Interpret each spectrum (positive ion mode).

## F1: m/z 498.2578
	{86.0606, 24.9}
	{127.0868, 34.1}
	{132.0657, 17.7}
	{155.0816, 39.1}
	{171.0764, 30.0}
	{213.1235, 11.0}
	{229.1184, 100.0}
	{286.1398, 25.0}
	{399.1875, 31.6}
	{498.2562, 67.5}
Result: Likely formula C22H35N5O8 ([M+H]+, ion C22H36N5O8+). Likely class: Carboxylic acids and derivatives. (p = 0.99). Eluted at 1.0 min.
Peaks:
- m/z 86.0606 C4H8NO+
- m/z 127.0868 C6H11N2O+
- m/z 132.0657 C5H10NO3+
- m/z 155.0816 C7H11N2O2+
- m/z 171.0764 C7H11N2O3+
- m/z 213.1235 C10H17N2O3+
- m/z 229.1184 C10H17N2O4+
- m/z 286.1398 C12H20N3O5+
- m/z 399.1875 C17H27N4O7+ (C5H9NO lost)
- m/z 498.2562 precursor

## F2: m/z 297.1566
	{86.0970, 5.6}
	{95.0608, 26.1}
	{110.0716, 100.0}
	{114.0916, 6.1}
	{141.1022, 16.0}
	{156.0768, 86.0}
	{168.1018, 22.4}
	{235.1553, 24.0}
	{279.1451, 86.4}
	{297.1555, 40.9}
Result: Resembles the [M+H]+ spectrum of a known compound (CCCCC(=O)NC(Cc1c[nH]cn1)C(=O)O, m/z 240.1343); the precursor differs by +C2H3NO. Likely C13H20N4O4, observed as [M+H]+. The formula is firmer than the structure. Eluted at 1.0 min.
Peaks:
- m/z 86.0970 C5H12N+
- m/z 95.0608 C5H7N2+
- m/z 110.0716 C5H8N3+
- m/z 114.0916 C6H12NO+
- m/z 141.1022 C7H13N2O+
- m/z 156.0768 C6H10N3O2+
- m/z 168.1018 C9H14NO2+
- m/z 279.1451 C13H19N4O3+ (H2O lost)
- m/z 297.1555 precursor

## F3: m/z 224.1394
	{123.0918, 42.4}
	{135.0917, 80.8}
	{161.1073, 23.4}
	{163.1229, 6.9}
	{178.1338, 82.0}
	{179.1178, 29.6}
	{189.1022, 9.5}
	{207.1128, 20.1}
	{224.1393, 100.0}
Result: Likely formula C11H17N3O2 ([M+H]+, ion C11H18N3O2+). Likely class: Carboxylic acids and derivatives. (p = 0.93). Eluted at 1.1 min.
Peaks:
- m/z 123.0918 C7H11N2+
- m/z 135.0917 C8H11N2+ (C3H7NO2 lost)
- m/z 161.1073 C10H13N2+ (CH5NO2 lost)
- m/z 163.1229 C10H15N2+ (CH3NO2 lost)
- m/z 178.1338 C10H16N3+ (CH2O2 lost)
- m/z 179.1178 C10H15N2O+ (CH3NO lost)
- m/z 189.1022 C11H13N2O+ (H2O + NH3 lost)
- m/z 207.1128 C11H15N2O2+ (NH3 lost)
- m/z 224.1393 precursor

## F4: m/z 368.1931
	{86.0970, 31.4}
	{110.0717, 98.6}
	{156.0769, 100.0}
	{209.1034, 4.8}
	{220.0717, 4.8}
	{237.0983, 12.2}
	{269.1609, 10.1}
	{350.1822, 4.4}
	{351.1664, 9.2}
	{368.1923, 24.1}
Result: Likely formula C16H25N5O5 ([M+H]+, ion C16H26N5O5+). (p = 0.81). Eluted at 1.1 min.
Peaks:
- m/z 86.0970 C5H12N+
- m/z 110.0717 C5H8N3+
- m/z 156.0769 C6H10N3O2+
- m/z 209.1034 C9H13N4O2+
- m/z 220.0717 C10H10N3O3+
- m/z 237.0983 C10H13N4O3+
- m/z 269.1609 C12H21N4O3+ (C4H5NO2 lost)
- m/z 350.1822 C16H24N5O4+ (H2O lost)
- m/z 351.1664 C16H23N4O5+ (NH3 lost)
- m/z 368.1923 precursor

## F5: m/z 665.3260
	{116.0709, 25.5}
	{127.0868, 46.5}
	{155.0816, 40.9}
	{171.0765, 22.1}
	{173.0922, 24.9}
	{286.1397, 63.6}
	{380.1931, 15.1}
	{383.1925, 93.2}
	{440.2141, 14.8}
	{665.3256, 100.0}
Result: Likely formula C29H44N8O10 ([M+H]+, ion C29H45N8O10+). (p = 0.97). Eluted at 1.3 min.
Peaks:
- m/z 116.0709 C5H10NO2+
- m/z 127.0868 C6H11N2O+
- m/z 155.0816 C7H11N2O2+
- m/z 171.0765 C7H11N2O3+
- m/z 173.0922 C7H13N2O3+
- m/z 286.1397 C12H20N3O5+
- m/z 440.2141 C19H30N5O7+
- m/z 665.3256 precursor
Candidates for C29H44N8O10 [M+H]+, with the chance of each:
- 0.15 CC(NC(=O)C1CCCN1C(=O)CN)C(=O)NCC(=O)N1CCCC1C(=O)N1CC(O)CC1C(=O)NCC(=O)N1CCCC1C(=O)O (in silico)
- 0.85 other

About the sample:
Species: Alteromonas
Acquired on: Q Exactive
Medium: iron-supplemented medium
Extract: PPL SPE, not acidified
Genotype: wild type
Title: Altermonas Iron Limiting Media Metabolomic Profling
